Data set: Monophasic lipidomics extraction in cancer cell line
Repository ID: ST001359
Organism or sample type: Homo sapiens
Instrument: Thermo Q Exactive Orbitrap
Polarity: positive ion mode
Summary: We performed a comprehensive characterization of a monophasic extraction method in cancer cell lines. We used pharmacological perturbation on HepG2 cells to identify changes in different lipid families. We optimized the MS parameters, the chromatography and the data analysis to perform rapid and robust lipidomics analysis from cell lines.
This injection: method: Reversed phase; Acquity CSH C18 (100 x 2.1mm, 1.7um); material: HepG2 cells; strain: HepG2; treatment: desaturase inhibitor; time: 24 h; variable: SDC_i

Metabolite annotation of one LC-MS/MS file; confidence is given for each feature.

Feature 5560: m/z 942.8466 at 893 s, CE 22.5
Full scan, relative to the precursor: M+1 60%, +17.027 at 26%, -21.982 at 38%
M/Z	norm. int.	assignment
67.0544	7	C5H7+
81.0698	15	C6H9+
83.0855	9	C6H11+
87.8691	7
93.0702	8	C7H9+
95.0858	10	C7H11+
97.1010	9	C7H13+
109.1010	9	C8H13+
121.1012	10	C9H13+
123.1172	8	C9H15+
191.1803	7	C14H23+
205.1945	9	C15H25+
265.2524	11	C18H33O+
285.2575	12	C21H33+
303.2693	13	C21H35O+
339.2896	10	C21H39O3+
339.8117	7
352.6895	9
515.9476	10
577.5201	10	C37H69O4+
591.5327	28	C38H71O4+
605.5494	69	C39H73O4+
617.5482	10	C40H73O4+
619.5622	35	C40H75O4+
629.5410	16	C40H71NO4+•
631.5679	9	C41H75O4+
641.5515	90	C42H73O4+
643.5651	100	C42H75O4+
655.5643	9	C43H75O4+
669.5795	16	C44H77O4+
933.0869	9
Annotation?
[M+NH4]+ of TG 57:4, C60H108O6 (rule-based lipid annotation).

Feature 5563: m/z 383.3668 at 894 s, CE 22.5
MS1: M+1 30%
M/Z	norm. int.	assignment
81.0699	3	C6H9+
88.0043	2
95.0858	10	C7H11+
97.1012	3	C7H13+
107.0858	3	C8H11+
109.1015	8	C8H13+
111.1169	4	C8H15+
123.1170	3	C9H15+
147.1166	3	C11H15+
149.1324	3	C11H17+
163.1476	4	C12H19+
175.1485	9	C13H19+
177.1639	8	C13H21+
189.1643	10	C14H21+
193.1953	3	C14H25+
203.1796	5	C15H23+
205.1948	3	C15H25+
215.1793	3	C16H23+
217.1951	4	C16H25+
229.1956	10	C17H25+
231.1796	3
233.2265	3	C17H29+
247.2416	3	C18H31+
259.2416	3	C19H31+
271.2426	9	C20H31+
287.2730	10	C21H35+ loss of C7H12
301.2884	47	C22H37+ loss of C6H10
313.2892	27	C23H37+ loss of C5H10
383.3671	100	precursor
Identity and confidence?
Ion formula C28H47+; adduct and structure open.

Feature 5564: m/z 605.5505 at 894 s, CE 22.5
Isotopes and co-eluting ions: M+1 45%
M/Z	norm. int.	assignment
57.0701	3	C4H9+
59.9686	1
67.0546	3	C5H7+
69.0701	7	C5H9+
71.0857	10	C5H11+
81.0701	13	C6H9+
83.0858	7	C6H11+
85.1012	7	C6H13+
95.0854	15	C7H11+
97.1012	8	C7H13+
109.1014	10	C8H13+
111.1174	3	C8H15+
121.1018	2	C9H13+
123.1167	7	C9H15+
135.1170	2	C10H15+
137.1321	2	C10H17+
142.1222	2
149.1334	2	C11H17+
265.2514	4	C18H33O+
267.2686	3	C18H35O+
293.2855	2	C20H37O+
388.8440	2
434.0247	2
605.5502	100	precursor
Annotation?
C39H73O4+; most likely C39H74O5 as [M+H-H2O]+. No structure assigned. Likely class: Glycerolipids.

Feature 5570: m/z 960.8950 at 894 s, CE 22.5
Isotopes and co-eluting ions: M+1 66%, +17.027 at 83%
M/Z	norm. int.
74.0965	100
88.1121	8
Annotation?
Ion formula C61H118NO6+; adduct and structure open. Likely class: Glycerolipids.

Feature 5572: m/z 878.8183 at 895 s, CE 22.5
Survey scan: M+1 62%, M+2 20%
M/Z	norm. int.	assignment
71.0856	5	C5H11+
81.0699	5	C6H9+
83.0855	5	C6H11+
95.0855	8	C7H11+
97.1012	5	C7H13+
109.1012	5	C8H13+
239.2367	7	C16H31O+
265.2523	6	C18H33O+
551.5038	7	C35H67O4+
577.5190	100	C37H69O4+
579.5345	95	C37H71O4+
605.5502	87	C39H73O4+
Annotation?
Level 3: TG 52:1 | C55H104O6 | [M+NH4]+.

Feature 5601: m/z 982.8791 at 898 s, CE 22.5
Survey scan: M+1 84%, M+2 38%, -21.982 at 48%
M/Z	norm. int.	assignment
81.0699	4	C6H9+
95.0856	10	C7H11+
97.1016	5	C7H13+
109.1013	4	C8H13+
121.1012	4	C9H13+
122.0809	4	C4H12NO3+
265.2534	5	C18H33O+
339.2883	5	C21H39O3+
345.3172	11
577.5139	4
603.5347	58	C39H71O4+
629.5481	5	C41H73O4+
657.5846	4	C43H77O4+
683.5957	100	C45H79O4+
685.6146	6	C45H81O4+
Which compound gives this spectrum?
Lipid: TG 60:5 (C63H112O6, [M+NH4]+).

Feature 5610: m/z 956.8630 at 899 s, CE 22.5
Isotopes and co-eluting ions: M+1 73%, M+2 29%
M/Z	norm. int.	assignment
67.0544	6	C5H7+
69.0700	4	C5H9+
71.0857	5	C5H11+
73.0651	4	C4H9O+
81.0699	11	C6H9+
83.0854	6	C6H11+
85.1012	4	C6H13+
95.0856	15	C7H11+
97.1013	6	C7H13+
109.1015	9	C8H13+
121.1009	9	C9H13+
123.1166	7	C9H15+
135.1167	5	C10H15+
137.1325	4	C10H17+
149.1326	4	C11H17+
239.2373	4	C16H31O+
265.2518	9	C18H33O+
317.2838	4	C22H37O+
339.2886	8	C21H39O3+
345.3156	11	C24H41O+
401.3406	5	C27H45O2+
577.5190	48	C37H69O4+
601.5233	8
603.5342	28	C39H71O4+
605.5487	20	C39H73O4+
629.5496	29	C41H73O4+
631.5659	36	C41H75O4+
633.5826	7	C41H77O4+
655.5679	20	C43H75O4+
657.5816	100	C43H77O4+
659.5964	14	C43H79O4+
683.5970	36	C45H79O4+
685.6111	5	C45H81O4+
Which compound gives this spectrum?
triacylglycerol; TG 58:4; C61H110O6; [M+NH4]+. Only the total of carbons and double bonds is known.

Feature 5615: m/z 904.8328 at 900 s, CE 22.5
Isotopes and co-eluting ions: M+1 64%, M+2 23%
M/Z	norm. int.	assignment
81.0699	4	C6H9+
83.0855	4	C6H11+
95.0855	6	C7H11+
109.1012	4	C8H13+
265.2523	7	C18H33O+
339.2891	6	C21H39O3+
341.3048	7	C21H41O3+
577.5187	19	C37H69O4+
579.5344	13	C37H71O4+
603.5345	47	C39H71O4+
605.5502	100	C39H73O4+
607.5663	5	C39H75O4+
631.5659	18	C41H75O4+
633.5816	5	C41H77O4+
Best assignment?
triacylglycerol; TG 54:2; C57H106O6; [M+NH4]+.

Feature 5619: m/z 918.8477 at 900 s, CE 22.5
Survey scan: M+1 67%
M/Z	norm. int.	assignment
81.0698	5	C6H9+
95.0857	5	C7H11+
109.1013	4	C8H13+
265.2522	7	C18H33O+
577.5219	5	C37H69O4+
591.5348	36	C38H71O4+
603.5348	29	C39H71O4+
605.5502	15	C39H73O4+
617.5490	12	C40H73O4+
619.5660	100	C40H75O4+
631.5660	26	C41H75O4+
645.5823	8	C42H77O4+
What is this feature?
triacylglycerol; TG 55:2; C58H108O6; [M+NH4]+.

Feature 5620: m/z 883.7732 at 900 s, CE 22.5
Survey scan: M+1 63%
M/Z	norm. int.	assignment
149.1607	1
279.3384	1
349.3036	1
354.4013	1
532.5015	1
577.5226	2
579.5341	2
599.5037	6	C37H68NaO4+
601.5161	5
605.5549	1
627.5347	4	C39H72NaO4+
728.6058	1
761.5122	1
765.0090	1
883.7723	100	precursor
What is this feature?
Tentative composition C55H104NaO6+.

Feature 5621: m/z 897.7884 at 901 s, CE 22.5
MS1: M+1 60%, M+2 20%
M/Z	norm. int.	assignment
67.9454	1
97.0034	1
119.9733	1
157.1784	1
193.1009	1	C15H13+
204.0656	1
208.2247	1
447.2162	1
496.5823	1
593.5472	2
599.5127	1
613.5195	5	C38H70NaO4+
615.5374	5	C40H71O4+
627.5304	2	C39H72NaO4+
897.7875	100	precursor
Best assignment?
Tentative composition C56H106NaO6+.

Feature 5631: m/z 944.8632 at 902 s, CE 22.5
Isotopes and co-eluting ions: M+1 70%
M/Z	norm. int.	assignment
81.0699	7	C6H9+
83.0856	4	C6H11+
95.0854	7	C7H11+
97.1012	6	C7H13+
109.1012	6	C8H13+
265.2543	7
575.5031	6	C37H67O4+
591.5322	6	C38H71O4+
603.5352	28	C39H71O4+
617.5502	46	C40H73O4+
631.5656	38	C41H75O4+
645.5817	100	C42H77O4+
657.5825	4	C43H77O4+
659.5931	7
673.6095	6	C44H81O4+
Annotation?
[M+NH4]+ of TG 57:3, C60H110O6 (rule-based lipid annotation). Only the total of carbons and double bonds is known.

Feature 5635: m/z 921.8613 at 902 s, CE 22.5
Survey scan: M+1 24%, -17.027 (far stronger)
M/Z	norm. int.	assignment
67.9920	13
88.0145	17
88.1122	60	C5H14N+
102.1275	20	C6H16N+
281.0153	16
332.9467	14
413.8661	15
456.8178	16
592.5329	22	C37H70NO4+
593.5404	27
594.5462	27	C37H72NO4+
605.5352	16	C38H71NO4+•
606.5497	51
607.5529	89
608.5605	50	C38H74NO4+
619.5572	60
620.5618	75	C39H74NO4+
621.5698	100
622.5746	98	C39H76NO4+
647.5848	19	C41H77NO4+•
648.5875	21
760.5551	14
828.9182	16
What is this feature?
Ion formula C57H113N2O6+; adduct and structure open. This ion alone may not settle the call.

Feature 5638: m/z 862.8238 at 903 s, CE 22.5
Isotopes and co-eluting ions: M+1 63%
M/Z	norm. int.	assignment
69.0701	16	C5H9+
71.0860	10	C5H11+
81.0704	9	C6H9+
83.0857	41	C6H11+
95.0854	11	C7H11+
97.1015	43	C7H13+
111.1179	11
151.9195	12
152.1259	10
190.8393	10
196.1580	9
256.8637	10
399.8635	10
563.5429	78	C37H71O3+
577.5231	22
589.5532	100	C39H73O3+
748.2070	11
Annotation?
C55H108NO5+; most likely C55H104O5 as [M+NH4]+. No structure assigned. Likely class: Glycerolipids.

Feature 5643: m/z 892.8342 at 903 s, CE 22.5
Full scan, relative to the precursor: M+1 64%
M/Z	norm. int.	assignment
71.0857	6	C5H11+
81.0699	5	C6H9+
83.0855	6	C6H11+
95.0855	10	C7H11+
97.1012	7	C7H13+
109.1012	7	C8H13+
265.2522	5	C18H33O+
565.5192	10	C36H69O4+
577.5190	21	C37H69O4+
579.5350	41	C37H71O4+
591.5346	100	C38H71O4+
593.5505	71	C38H73O4+
605.5503	50	C39H73O4+
607.5666	5	C39H75O4+
619.5657	51	C40H75O4+
Annotation?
triacylglycerol; TG 53:1; C56H106O6; [M+NH4]+. Only the total of carbons and double bonds is known.

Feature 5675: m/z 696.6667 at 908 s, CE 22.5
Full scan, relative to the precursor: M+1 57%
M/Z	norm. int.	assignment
135.1165	4	C10H15+
147.1170	10	C11H15+
161.1329	9	C12H17+
233.2266	4	C17H29+
243.2108	4	C18H27+
257.2268	4	C19H29+
369.3517	100	C27H45+
What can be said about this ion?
CE 20:1, C47H82O2, [M+NH4]+; cholesteryl ester by its class-specific fragments.

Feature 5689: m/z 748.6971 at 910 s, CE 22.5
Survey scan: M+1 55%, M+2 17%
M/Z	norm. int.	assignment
147.1175	5	C11H15+
161.1324	5	C12H17+
369.3513	100	C27H45+
What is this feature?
[M+NH4]+ of CE 24:3, C51H86O2 (rule-based lipid annotation).

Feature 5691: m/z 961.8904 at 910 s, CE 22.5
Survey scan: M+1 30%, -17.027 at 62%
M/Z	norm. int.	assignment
81.0700	6	C6H9+
82.0415	6
88.1122	6	C5H14N+
95.0857	9	C7H11+
102.1281	26	C6H16N+
121.8960	6
143.9325	6
265.2523	7	C18H33O+
561.8032	9
584.9068	7
604.5359	28
605.5398	43	C38H71NO4+•
606.5422	12
632.5673	29
633.5760	54	C36H77N2O6+
660.6022	53
661.6070	100	C38H81N2O6+
662.6078	73	C42H80NO4+
937.1440	8
Best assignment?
Ion formula C60H117N2O6+; adduct and structure open. This ion alone may not settle the call.
